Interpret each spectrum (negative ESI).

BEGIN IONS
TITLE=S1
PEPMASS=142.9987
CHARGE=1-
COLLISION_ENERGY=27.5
142.999 100 C5H3O5- precursor
140.983 13
124.988 58
112.988 43 C4HO4- loss of CH2O
96.993 29 C4HO3- loss of CH2O2
87.009 11 C3H3O3- loss of C2O2
75.890 3
71.014 37 C3H3O2- loss of C2O3
68.998 4 C3HO2- loss of C2H2O3
59.014 7 C2H3O2- loss of C3O3
53.003 27 C3HO- loss of C2H2O4
53.001 4
END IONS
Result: Composition C5H3O5-; not identified further.

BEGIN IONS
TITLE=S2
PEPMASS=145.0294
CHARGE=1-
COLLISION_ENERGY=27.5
145.030 45 C9H5O2- precursor
118.038 7
117.035 100 C8H5O- loss of CO
END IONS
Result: Likely formula C9H6O2 ([M-H]-, ion C9H5O2-).
Possible structures for C9H6O2 [M-H]- (probability): 4-hydroxyinden-1-one, O=C1C=Cc2c(O)cccc21, p=0.18 | 2-hydroxyinden-1-one, O=C1C(O)=Cc2ccccc21, p=0.10 | Coumarin, O=c1ccc2ccccc2o1, p=0.08 | other, p=0.64

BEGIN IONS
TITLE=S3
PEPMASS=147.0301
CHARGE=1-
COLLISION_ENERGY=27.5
147.030 25 C5H7O5- precursor
145.029 6
144.955 4
134.971 5
129.035 11
129.020 21 C5H5O4- loss of H2O
120.054 4
119.050 53
118.038 4
117.035 5
103.059 7
103.040 8 C4H7O3- loss of CO2
102.056 5
101.025 5 C4H5O3- loss of CH2O2
99.009 7 C4H3O3- loss of CH4O2
95.050 5
94.077 3
92.960 4
89.024 4
87.009 100 C3H3O3- loss of C2H4O2
85.030 75 C4H5O2- loss of CH2O3
83.014 3
75.009 15 C2H3O3- loss of C3H4O2
72.993 9 C2HO3- loss of C3H6O2
71.014 27 C3H3O2- loss of C2H4O3
59.014 64 C2H3O2- loss of C3H4O3
58.006 4
57.035 35 C3H5O- loss of C2H2O4
END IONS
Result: Composition C5H7O5-; not identified further.

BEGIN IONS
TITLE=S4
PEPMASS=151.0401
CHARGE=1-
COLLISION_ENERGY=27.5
151.040 61 C8H7O3- precursor
149.024 6
137.024 2
136.017 14 C7H4O3-•
134.037 2
133.030 3
124.048 5
123.045 100 C7H7O2- loss of CO
122.038 20 C7H6O2-•
121.030 7 C7H5O2- loss of CH2O
109.030 3
108.022 14 C6H4O2-•
107.050 6 C7H7O- loss of CO2
105.035 9 C7H5O- loss of CH2O2
95.050 4 C6H7O- loss of C2O2
93.035 8 C6H5O- loss of C2H2O2
81.035 4 C5H5O- loss of C3H2O2
END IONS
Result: Composition C8H7O3-; not identified further.

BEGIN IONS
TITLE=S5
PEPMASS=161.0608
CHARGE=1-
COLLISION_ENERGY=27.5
161.061 85 C10H9O2- precursor
147.046 3
143.050 13 C10H7O- loss of H2O
133.066 27 C9H9O- loss of CO
133.030 51 C8H5O2- loss of C2H4
132.054 6
132.022 5
131.050 100 C9H7O- loss of CH2O
117.071 22 C9H9- loss of CO2
116.059 2
115.055 63 C9H7- loss of CH2O2
113.025 5
101.025 4
97.030 4
91.056 10 C7H7- loss of C3H2O2
89.025 5
87.009 5
85.030 28 C4H5O2- loss of C6H4
83.014 6 C4H3O2- loss of C6H6
81.035 2
75.009 2
73.030 18 C3H5O2- loss of C7H4
72.993 2
71.014 24 C3H3O2- loss of C7H6
69.035 3
59.014 23 C2H3O2-
57.035 6 C3H5O-
55.019 6 C3H3O-
END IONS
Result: The ion is best explained as C10H9O2-.

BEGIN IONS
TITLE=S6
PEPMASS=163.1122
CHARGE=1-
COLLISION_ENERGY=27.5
163.113 100 C11H15O- precursor
147.081 1
120.054 2
119.050 30 C8H7O- loss of C3H8
117.919 2
116.921 5
91.019 1
61.988 4
END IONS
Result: Composition C11H15O-; not identified further.

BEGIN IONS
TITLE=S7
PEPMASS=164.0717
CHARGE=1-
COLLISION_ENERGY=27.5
164.072 44 C9H10NO2- precursor
148.049 5
147.045 100 C9H7O2- loss of NH3
121.030 8 C7H5O2- loss of C2H5N
120.054 11
119.050 3 C8H7O- loss of CH3NO
103.055 2
91.056 2
72.009 39 C2H2NO2- loss of C7H8
END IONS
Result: Putatively Phenylalanine (C9H11NO2, [M-H]-): C(N)(Cc1ccccc1)C(=O)O. Class: Organic acids and derivatives > Carboxylic acids and derivatives.

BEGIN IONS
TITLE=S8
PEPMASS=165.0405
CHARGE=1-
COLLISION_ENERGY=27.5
165.041 75 C5H9O6- precursor
147.030 13 C5H7O5- loss of H2O
129.020 8 C5H5O4- loss of 2 H2O
121.030 5
117.020 3
108.938 2
105.019 62 C3H5O4- loss of C2H4O2
101.024 4 C4H5O3- loss of CH2O2 + H2O
99.009 9 C4H3O3- loss of CH6O3
89.024 5 C3H5O3- loss of C2H4O3
87.009 84 C3H3O3- loss of C2H6O3
85.030 3
80.965 3
79.957 3
75.009 100 C2H3O3- loss of C3H6O3
73.030 3
72.993 13 C2HO3- loss of C3H8O3
71.014 10 C3H3O2- loss of C2H6O4
59.014 17 C2H3O2-
57.034 4
END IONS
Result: Composition C5H9O6-; not identified further.

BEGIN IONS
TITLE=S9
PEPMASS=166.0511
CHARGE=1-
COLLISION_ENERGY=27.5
166.051 100 C8H8NO3- precursor
152.031 1
152.012 2
151.028 23 C7H5NO3-•
139.040 2 C7H7O3- loss of HCN
138.033 1
136.053 11
123.045 1 C7H7O2- loss of HNCO
123.009 1
122.033 2
121.030 11 C7H5O2- loss of CH3NO
108.022 1
93.035 1 C6H5O- loss of C2H3NO2
END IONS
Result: Likely formula C8H9NO3 ([M-H]-, ion C8H8NO3-).
Possible structures for C8H9NO3 [M-H]- (probability): 4-ethyl-2-nitrophenol, CCc1ccc(O)c([N+](=O)[O-])c1, p=0.16 | other, p=0.84

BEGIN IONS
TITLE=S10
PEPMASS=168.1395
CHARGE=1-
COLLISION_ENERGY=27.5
168.139 8 C10H18NO- precursor
125.025 5
122.894 2
58.030 100 C2H4NO-
END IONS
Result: Likely formula C10H19NO ([M-H]-, ion C10H18NO-).

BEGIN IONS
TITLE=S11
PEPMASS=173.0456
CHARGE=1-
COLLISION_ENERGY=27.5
173.046 11 C7H9O5- precursor
155.035 8 C7H7O4- loss of H2O
143.035 4 C6H7O4- loss of CH2O
137.025 23 C7H5O3- loss of 2 H2O
129.020 5 C5H5O4- loss of C2H4O
112.988 2
111.045 29 C6H7O2- loss of CH2O3
99.045 15 C5H7O2- loss of C2H2O3
99.009 12 C4H3O3- loss of C3H6O2
94.038 2
93.035 100 C6H5O- loss of CH4O4
85.030 9 C4H5O2- loss of C3H4O3
83.050 20 C5H7O- loss of C2H2O4
81.035 8 C5H5O- loss of C2H4O4
73.030 48 C3H5O2-
71.014 8 C3H3O2-
69.035 4
65.040 3
58.006 3
55.019 3
END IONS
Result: Composition C7H9O5-; not identified further.

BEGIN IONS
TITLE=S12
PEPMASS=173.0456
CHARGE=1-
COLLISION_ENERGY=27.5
173.045 13 C7H9O5- precursor
155.035 26 C7H7O4- loss of H2O
143.035 4
142.999 69 C5H3O5- loss of C2H6
137.025 27 C7H5O3- loss of 2 H2O
129.056 9 C6H9O3- loss of CO2
129.019 5 C5H5O4- loss of C2H4O
124.988 23
115.004 4
112.988 40 C4HO4- loss of C3H8O
111.045 48 C6H7O2- loss of CH2O3
111.009 4 C5H3O3- loss of C2H6O2
99.045 17 C5H7O2- loss of C2H2O3
99.009 44 C4H3O3- loss of C3H6O2
96.993 3
94.038 3
93.035 99 C6H5O- loss of CH4O4
87.009 5 C3H3O3- loss of C4H6O2
85.030 10 C4H5O2- loss of C3H4O3
83.050 26 C5H7O- loss of C2H2O4
83.014 10 C4H3O2- loss of C3H6O3
81.034 7 C5H5O- loss of C2H4O4
73.030 54 C3H5O2-
72.993 17 C2HO3-
71.014 100 C3H3O2-
59.014 16 C2H3O2-
57.034 4
55.019 8 C3H3O-
END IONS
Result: Composition C7H9O5-; not identified further.

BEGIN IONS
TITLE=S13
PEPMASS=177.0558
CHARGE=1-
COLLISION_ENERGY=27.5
177.056 50 C10H9O3- precursor
159.045 25 C10H7O2- loss of H2O
158.037 9
149.061 16 C9H9O2- loss of CO
147.045 69 C9H7O2- loss of CH2O
135.045 2
133.066 20
131.050 36 C9H7O- loss of CH2O2
130.043 9
121.066 4 C8H9O- loss of C2O2
121.030 5 C7H5O2- loss of C3H4O
120.054 2
119.050 41 C8H7O- loss of C2H2O2
107.051 5 C7H7O- loss of C3H2O2
94.038 4
93.035 100 C6H5O- loss of C4H4O2
END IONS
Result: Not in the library, but it fragments like 2-hydroxy-4-(4-hydroxyphenyl)butanoic acid (O=C(O)C(O)CCc1ccc(O)cc1) offset by -18.0106 = -H2O. (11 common, 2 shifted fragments) That gives C10H9O3-. Suggests water lost: an anhydro form, or an in-source dehydration ion of the same compound. The link is tentative.

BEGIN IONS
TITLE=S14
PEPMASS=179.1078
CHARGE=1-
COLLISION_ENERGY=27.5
179.108 25 C11H15O2- precursor
177.092 3
161.097 5 C11H13O- loss of H2O
151.003 2
149.050 2
135.118 13 C10H15- loss of CO2
135.045 4
107.087 14 C8H11- loss of C3H4O2
87.009 5
83.050 2
59.014 100 C2H3O2-
END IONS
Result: Composition C11H15O2-; not identified further.

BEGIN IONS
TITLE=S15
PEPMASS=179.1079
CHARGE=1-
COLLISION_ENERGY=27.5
179.108 23 C11H15O2- precursor
177.092 3
161.097 3
161.046 3
151.004 3
135.118 10 C10H15- loss of CO2
135.045 4
117.020 2
107.087 13 C8H11- loss of C3H4O2
87.009 6
71.014 2
59.014 100 C2H3O2-
END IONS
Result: Composition C11H15O2-; not identified further.

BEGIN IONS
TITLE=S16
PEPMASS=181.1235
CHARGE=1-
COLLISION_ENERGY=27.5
181.123 100 C11H17O2- precursor
166.027 18
163.113 10 C11H15O- loss of H2O
163.040 2
153.019 2
151.004 11
137.061 2 C8H9O2- loss of C3H8
137.025 7
136.988 2
123.009 3
122.038 1
121.030 2
119.050 1 C8H7O- loss of C3H10O
109.029 4 C6H5O2- loss of C5H12
101.024 5
97.030 1 C5H5O2- loss of C6H12
96.960 1
95.014 1 C5H3O2- loss of C6H14
93.035 23 C6H5O- loss of C5H12O
89.025 3
85.029 1 C4H5O2- loss of C7H12
83.050 3 C5H7O- loss of C6H10O
81.035 2 C5H5O-
73.029 1 C3H5O2-
71.014 9 C3H3O2-
65.003 6 C4HO-
61.988 6
59.014 15 C2H3O2-
END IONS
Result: Composition C11H17O2-; not identified further.

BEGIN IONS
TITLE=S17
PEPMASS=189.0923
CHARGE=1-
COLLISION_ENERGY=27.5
189.092 100 C12H13O2- precursor
171.082 1
161.097 6 C11H13O- loss of CO
146.037 1
135.045 1
119.050 2 C8H7O- loss of C4H6O
118.038 1
117.035 26 C8H5O- loss of C4H8O
101.040 1
91.055 11 C7H7- loss of C5H6O2
87.045 7 C4H7O2-
END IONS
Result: Composition C12H13O2-; not identified further.

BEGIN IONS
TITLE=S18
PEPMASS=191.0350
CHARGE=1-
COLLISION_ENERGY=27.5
191.035 9 C10H7O4- precursor
163.040 3
147.045 8 C9H7O2- loss of CO2
135.045 2
122.033 3
121.030 100 C7H5O2- loss of C3H2O2
111.009 2
END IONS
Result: Likely formula C10H8O4 ([M-H]-, ion C10H7O4-).

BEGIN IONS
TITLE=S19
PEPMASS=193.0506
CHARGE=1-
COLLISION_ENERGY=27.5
193.051 4 C10H9O4- precursor
175.040 2
149.061 12 C9H9O2- loss of CO2
147.045 4 C9H7O2- loss of CH2O2
135.045 3
110.033 3
109.030 100 C6H5O2- loss of C4H4O2
108.022 2
END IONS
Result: Likely formula C10H10O4 ([M-H]-, ion C10H9O4-).
Possible structures for C10H10O4 [M-H]- (probability): C=C(Cc1ccc(O)c(O)c1)C(=O)O (in silico), p=0.13 | other, p=0.87

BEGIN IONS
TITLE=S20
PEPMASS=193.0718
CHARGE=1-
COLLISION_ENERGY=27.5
193.072 38 C7H13O6- precursor
175.061 5 C7H11O5- loss of H2O
161.046 100 C6H9O5- loss of CH4O
150.947 7
141.020 7 C6H5O4- loss of CH8O2
131.035 4
125.025 39 C6H5O3- loss of CH8O3
123.009 4
113.024 9 C5H5O3- loss of C2H8O3
109.030 11
107.014 4
101.024 25 C4H5O3- loss of C3H8O3
99.045 7
99.009 30 C4H3O3- loss of C3H10O3
97.030 36 C5H5O2- loss of C2H8O4
95.014 9 C5H3O2- loss of C2H10O4
87.009 32 C3H3O3-
85.030 80 C4H5O2-
83.014 33 C4H3O2-
81.035 23 C5H5O-
73.030 31 C3H5O2-
72.993 4 C2HO3-
71.014 46 C3H3O2-
69.035 24 C4H5O-
59.014 32 C2H3O2-
58.006 4
57.035 9 C3H5O-
55.019 10 C3H3O-
END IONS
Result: [M-H]- of C7H14O6. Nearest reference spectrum Quebrachitol, OC1C(O)C(O)C(O)C(OC)C1O; the fit is partial, so an isomer is as likely. Compound class: Organooxygen compounds.

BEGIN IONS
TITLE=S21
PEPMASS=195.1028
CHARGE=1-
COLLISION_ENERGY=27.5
195.103 65 C11H15O3- precursor
180.043 3
177.092 34 C11H13O2- loss of H2O
167.108 15 C10H15O2- loss of CO
159.082 7 C11H11O- loss of 2 H2O
151.113 51 C10H15O- loss of CO2
150.032 4
149.097 8 C10H13O- loss of CH2O2
133.102 6 C10H13- loss of CH2O3
125.061 2
123.083 3
121.066 3
109.067 3
108.058 6
107.087 2
97.066 10 C6H9O- loss of C5H6O2
95.050 8 C6H7O-
93.034 7 C6H5O-
83.050 9 C5H7O-
71.014 2
70.038 2
69.035 100 C4H5O-
67.019 2
59.014 25 C2H3O2-
57.035 5 C3H5O-
END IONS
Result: Composition C11H15O3-; not identified further. Likely class: Fatty Acyls.

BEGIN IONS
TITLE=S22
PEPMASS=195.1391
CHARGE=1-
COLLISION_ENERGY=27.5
195.139 100 C12H19O2- precursor
180.043 1
179.108 5 C11H15O2- loss of CH4
167.144 6 C11H19O- loss of CO
160.842 1
151.113 1 C10H15O- loss of C2H4O
138.069 1 C8H10O2-•
135.118 1 C10H15- loss of C2H4O2
125.097 1 C8H13O- loss of C4H6O
111.082 4 C7H11O- loss of C5H8O
109.066 4 C7H9O- loss of C5H10O
61.988 1
END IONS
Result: Composition C12H19O2-; not identified further.

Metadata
Source given for the study: Nephrolepis auriculata
Mass spectrometer: Q Exactive
Title: Reference metabolome of Nephrolepis auriculata, several tissues, redundant spectra removed
